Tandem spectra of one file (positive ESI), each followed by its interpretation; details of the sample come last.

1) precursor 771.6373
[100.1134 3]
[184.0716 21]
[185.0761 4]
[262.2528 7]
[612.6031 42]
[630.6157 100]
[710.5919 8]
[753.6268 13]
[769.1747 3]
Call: Composition C44H88N2O6P+; not identified further. Eluted at 475 s.
Assigned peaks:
262.2528 = C18H32N+
753.6268 = C44H86N2O5P+

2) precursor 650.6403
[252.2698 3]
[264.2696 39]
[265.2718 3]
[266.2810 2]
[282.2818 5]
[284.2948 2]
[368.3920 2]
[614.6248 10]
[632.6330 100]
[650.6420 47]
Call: Tentative: Cer 18:1;O2/24:0 (C42H83NO3, [M+H]+). Class: ceramide. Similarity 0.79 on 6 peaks. Eluted at 499 s.
Assigned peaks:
252.2698 = C17H34N+
264.2696 = C18H34N+
282.2818 = C18H36NO+
614.6248 = C42H80NO+
632.6330 = C42H82NO2+
650.6420 = C42H84NO3+ (precursor)

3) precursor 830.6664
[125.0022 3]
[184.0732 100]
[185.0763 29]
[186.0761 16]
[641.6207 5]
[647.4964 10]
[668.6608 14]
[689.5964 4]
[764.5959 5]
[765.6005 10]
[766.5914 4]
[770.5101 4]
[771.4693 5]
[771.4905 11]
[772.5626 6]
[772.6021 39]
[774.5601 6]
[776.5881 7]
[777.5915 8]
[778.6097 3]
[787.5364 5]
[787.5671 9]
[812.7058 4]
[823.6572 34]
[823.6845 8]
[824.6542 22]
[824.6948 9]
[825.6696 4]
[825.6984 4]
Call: PC 39:1, C47H92NO8P, [M+H]+; phosphatidylcholine by its class-specific fragments. Sum composition; the individual chains are not resolved. Eluted at 475 s.
Assigned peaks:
184.0732 = C5H15NO4P+
764.5959 = C45H83NO6P+

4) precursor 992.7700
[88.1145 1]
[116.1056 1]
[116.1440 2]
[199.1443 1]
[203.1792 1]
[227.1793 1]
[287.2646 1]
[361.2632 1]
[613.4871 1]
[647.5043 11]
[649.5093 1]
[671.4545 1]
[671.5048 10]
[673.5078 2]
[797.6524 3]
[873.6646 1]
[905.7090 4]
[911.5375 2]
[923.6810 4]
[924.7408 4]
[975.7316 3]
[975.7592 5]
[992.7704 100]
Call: Composition C65H102NO6+; not identified further. Likely class: Glycerolipids. Eluted at 587 s.
Assigned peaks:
203.1792 = C15H23+
227.1793 = C17H23+
361.2632 = C22H35NO3+•
647.5043 = C43H67O4+
671.5048 = C45H67O4+
905.7090 = C61H93O5+
924.7408 = C61H98NO5+
992.7704 = C65H102NO6+ (precursor)

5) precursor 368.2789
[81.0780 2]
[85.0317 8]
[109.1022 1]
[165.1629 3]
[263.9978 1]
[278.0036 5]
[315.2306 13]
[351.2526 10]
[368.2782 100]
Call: Composition C21H38NO4+; not identified further. Eluted at 39 s.
Assigned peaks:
109.1022 = C8H13+
315.2306 = C21H31O2+
351.2526 = C21H35O4+
368.2782 = C21H38NO4+ (precursor)

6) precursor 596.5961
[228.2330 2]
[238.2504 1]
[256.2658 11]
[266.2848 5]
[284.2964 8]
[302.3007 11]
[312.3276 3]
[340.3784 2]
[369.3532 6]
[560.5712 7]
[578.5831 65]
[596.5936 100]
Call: [M+H]+ of Cer 38:0;O2, C38H77NO3; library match, given at the level the spectrum supports. Compound class: ceramide. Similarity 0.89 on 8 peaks. Eluted at 490 s.
Assigned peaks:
256.2658 = C16H34NO+
266.2848 = C18H36N+
284.2964 = C18H38NO+
312.3276 = C20H42NO+
596.5936 = C38H78NO3+ (precursor)

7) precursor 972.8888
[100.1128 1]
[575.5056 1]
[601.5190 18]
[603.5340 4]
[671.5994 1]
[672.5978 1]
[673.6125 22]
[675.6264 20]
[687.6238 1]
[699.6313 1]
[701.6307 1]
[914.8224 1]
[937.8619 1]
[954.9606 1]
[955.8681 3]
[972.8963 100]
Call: Likely formula C62H114O6 ([M+NH4]+, ion C62H118NO6+). Eluted at 669 s.
Assigned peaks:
575.5056 = C37H67O4+
601.5190 = C39H69O4+
603.5340 = C39H71O4+
673.6125 = C44H81O4+
675.6264 = C44H83O4+
699.6313 = C46H83O4+
914.8224 = C58H108NO6+
955.8681 = C62H115O6+
972.8963 = C62H118NO6+ (precursor)

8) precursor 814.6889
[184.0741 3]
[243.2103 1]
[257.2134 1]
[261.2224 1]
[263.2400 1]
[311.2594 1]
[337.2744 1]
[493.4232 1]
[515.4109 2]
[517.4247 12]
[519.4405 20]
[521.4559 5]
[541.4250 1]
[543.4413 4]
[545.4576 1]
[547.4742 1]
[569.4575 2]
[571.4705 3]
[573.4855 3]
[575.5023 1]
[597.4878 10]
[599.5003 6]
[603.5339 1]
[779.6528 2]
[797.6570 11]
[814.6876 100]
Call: Composition C51H92NO6+; not identified further. Likely class: Glycerolipids. Eluted at 566 s.
Assigned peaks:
184.0741 = C9H12O4+•
243.2103 = C18H27+
261.2224 = C18H29O+
337.2744 = C21H37O3+
493.4232 = C31H57O4+
515.4109 = C33H55O4+
517.4247 = C33H57O4+
519.4405 = C33H59O4+
521.4559 = C33H61O4+
543.4413 = C35H59O4+
545.4576 = C35H61O4+
547.4742 = C35H63O4+
569.4575 = C37H61O4+
571.4705 = C37H63O4+
573.4855 = C37H65O4+
575.5023 = C37H67O4+
597.4878 = C39H65O4+
779.6528 = C51H87O5+
814.6876 = C51H92NO6+ (precursor)

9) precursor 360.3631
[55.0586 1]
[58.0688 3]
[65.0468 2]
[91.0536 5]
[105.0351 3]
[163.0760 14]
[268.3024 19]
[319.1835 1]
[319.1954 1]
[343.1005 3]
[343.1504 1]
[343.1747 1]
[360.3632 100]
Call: Cetalkonium, CCCCCCCCCCCCCCCC[N+](C)(C)Cc1ccccc1 or a close isomer (C25H46N, [M]+). Eluted at 126 s.
Assigned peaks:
91.0536 = C7H7+
268.3024 = C18H38N+
360.3632 = C25H46N+ (precursor)
Possible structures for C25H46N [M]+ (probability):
95% Cetalkonium, CCCCCCCCCCCCCCCC[N+](C)(C)Cc1ccccc1
5% something else

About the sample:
Run type: pooled QC
Method: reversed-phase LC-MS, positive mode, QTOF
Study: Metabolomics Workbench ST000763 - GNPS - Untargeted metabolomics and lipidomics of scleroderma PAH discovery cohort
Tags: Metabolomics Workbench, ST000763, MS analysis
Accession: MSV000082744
